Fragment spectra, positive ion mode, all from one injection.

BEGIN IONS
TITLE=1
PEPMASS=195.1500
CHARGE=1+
79.0545 7 C6H7+
93.0701 9 C7H9+
107.0857 20 C8H11+ loss of C3H8N2O
117.0701 17 C9H9+ loss of C2H10N2O
121.0650 9 C8H9O+ loss of C3H10N2
135.0806 39 C9H11O+ loss of C2H8N2
137.0964 10 C9H13O+ loss of C2H6N2
153.1025 28 C8H13N2O+ loss of C3H6
163.0757 10
195.1496 100 C11H19N2O+ (precursor)
END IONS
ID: The ion is C11H19N2O+. Observed at 6.4 min.

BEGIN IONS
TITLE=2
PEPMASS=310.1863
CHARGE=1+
83.0494 1
115.0756 78 C6H11O2+
117.0547 100 C5H9O3+
127.0754 2
161.0811 26 C7H13O4+
261.1336 3
END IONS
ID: C13H28NO7+; most likely C13H24O7 as [M+NH4]+. No structure assigned. Observed at 6.4 min.

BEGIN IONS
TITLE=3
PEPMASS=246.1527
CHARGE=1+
119.0493 9 C8H7O+
135.1170 16 C10H15+
137.0599 27
155.1070 7 C9H15O2+ loss of C3H9NS
165.0551 8
169.1048 100 C10H17S+ loss of C2H7NO2
171.1018 18
183.0655 26
197.0815 14
229.1254 17 C12H21O2S+ loss of NH3
END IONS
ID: The ion is C12H24NO2S+. Observed at 6.4 min.

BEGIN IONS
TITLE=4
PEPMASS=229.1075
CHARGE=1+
91.0544 4 C7H7+
95.0492 9 C6H7O+
109.0649 7 C7H9O+
123.0442 26 C7H7O2+
127.0755 8 C7H11O2+
137.0599 4 C8H9O2+ loss of C3H8O3
155.0704 100 C8H11O3+ loss of C3H6O2
169.0861 28 C9H13O3+ loss of C2H4O2
197.0810 6 C10H13O4+ loss of CH4O
229.1063 3 C11H17O5+ (precursor)
END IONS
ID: C11H17O5+; most likely C11H16O5 as [M+H]+. No structure assigned. Observed at 6.5 min.

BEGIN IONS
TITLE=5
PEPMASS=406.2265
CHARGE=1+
81.0702 9 C6H9+
87.0442 9 C4H7O2+
99.0441 16 C5H7O2+
102.0551 20 C4H8NO2+
113.0962 12 C7H13O+
117.0548 17 C5H9O3+
193.1589 22 C13H21O+
221.1540 100 C14H21O2+
253.1799 27 C15H25O3+
406.2246 31 C19H36NO6S+ (precursor)
END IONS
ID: Tentative composition C19H36NO6S+. Observed at 6.5 min.

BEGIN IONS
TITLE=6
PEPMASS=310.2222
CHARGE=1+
83.0857 41 C6H11+
89.0598 17 C4H9O2+
111.0805 43 C7H11O+
127.0755 6 C7H11O2+
129.0911 5 C7H13O2+
133.0860 29 C6H13O3+
143.1068 100 C8H15O2+
151.0967 5 C6H15O4+
155.1068 7 C9H15O2+
261.1698 7 C13H25O5+ loss of CH7NO
END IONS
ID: C14H32NO6+; most likely C14H28O6 as [M+NH4]+. No structure assigned. Observed at 6.6 min.

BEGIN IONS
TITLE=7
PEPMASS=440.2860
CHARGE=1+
89.0599 41 C4H9O2+
99.0806 57 C6H11O+
133.0861 29 C6H13O3+
141.0912 100 C8H13O2+
153.0913 26 C9H13O2+
345.1336 17
391.1341 16
405.1451 17
405.1917 17
423.1578 15
END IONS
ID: C20H42NO9+; most likely C20H38O9 as [M+NH4]+. No structure assigned. Observed at 6.7 min.

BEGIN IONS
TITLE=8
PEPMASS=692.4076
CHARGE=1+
86.0966 8
89.0598 9 C4H9O2+
99.0442 5 C5H7O2+
101.0599 65 C5H9O2+
113.0597 5 C6H9O2+
117.0548 100 C5H9O3+
117.0914 3
120.0811 6
133.0861 5 C6H13O3+
161.0811 12 C7H13O4+
END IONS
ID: C30H62NO16+; most likely C30H58O16 as [M+NH4]+. No structure assigned. Observed at 6.7 min.
Ranked candidates for C30H58O16 [M+NH4]+: COC(=O)CCOCCOCCOCCOCCOCCOCCOCCOCCOCCOCCOCCOCCC(=O)OC: 0.16; CCOC(=O)CCOCCOCCOCCOCCOCCOCCOCCOCCOCCOCCOCCOCC(=O)OC: 0.13; CCC(=O)OCCOCCOCCOCCOCCOCCOCCOCCOCCOCCOCCOCCOCC(=O)OC (in silico): 0.04; not listed: 0.67

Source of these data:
Source given for the study: environmental samples
MS platform: Q Exactive
Study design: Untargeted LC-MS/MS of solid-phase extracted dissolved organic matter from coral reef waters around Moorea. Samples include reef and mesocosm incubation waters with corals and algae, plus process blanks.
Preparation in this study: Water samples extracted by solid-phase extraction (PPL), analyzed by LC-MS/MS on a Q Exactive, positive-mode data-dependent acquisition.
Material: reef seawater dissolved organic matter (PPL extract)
Extract: solid-phase extraction (PPL)
Setting: coral reef, Moorea
Data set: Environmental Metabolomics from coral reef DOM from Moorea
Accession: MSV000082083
